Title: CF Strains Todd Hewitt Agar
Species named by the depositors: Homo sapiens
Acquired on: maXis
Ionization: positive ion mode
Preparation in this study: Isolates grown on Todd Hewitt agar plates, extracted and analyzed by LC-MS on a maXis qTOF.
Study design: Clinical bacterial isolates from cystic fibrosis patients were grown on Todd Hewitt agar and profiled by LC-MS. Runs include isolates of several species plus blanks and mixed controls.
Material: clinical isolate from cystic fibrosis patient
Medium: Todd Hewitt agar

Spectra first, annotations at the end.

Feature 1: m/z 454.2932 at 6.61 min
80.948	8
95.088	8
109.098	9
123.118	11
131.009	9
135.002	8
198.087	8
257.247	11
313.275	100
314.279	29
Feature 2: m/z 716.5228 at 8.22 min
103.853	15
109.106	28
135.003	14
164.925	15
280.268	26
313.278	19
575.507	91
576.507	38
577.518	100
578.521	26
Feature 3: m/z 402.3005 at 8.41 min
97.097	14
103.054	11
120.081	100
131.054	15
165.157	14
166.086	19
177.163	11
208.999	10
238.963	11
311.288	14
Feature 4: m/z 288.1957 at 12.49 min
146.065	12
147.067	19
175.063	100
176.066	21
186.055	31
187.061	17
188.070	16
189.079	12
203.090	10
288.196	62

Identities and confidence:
1 (454.2932): Level 3: LPE 16:0 | C21H44NO7P | [M+H]+. Branching and the place of the chain on the backbone are not determined.
Peaks: 313.275 = C19H37O3+ (loss of C2H8NO4P); 257.247 = C16H33O2+ (loss of C5H12NO5P); 198.087 = C6H17NO4P+; 131.009 = CH8O5P+; 123.118 = C9H15+
2 (716.5228): Level 3: PE 34:2 | C39H74NO8P | [M+H]+.
Peaks: 577.518 = C37H69O4+ (loss of C2H6NO4P)
3 (402.3005): Ion C25H40NO3+, likely [M+H]+ of C25H39NO3; structure open.
Peaks: 177.163 = C13H21+; 166.086 = C9H12NO2+; 120.081 = C8H10N+; 103.054 = C8H7+
4 (288.1957): Ion formula C18H26NO2+; adduct and structure open. Likely class: Quinolines and derivatives. (p = 1.00).
Peaks: 288.196 = precursor; 188.070 = C11H10NO2+ (loss of C7H16)
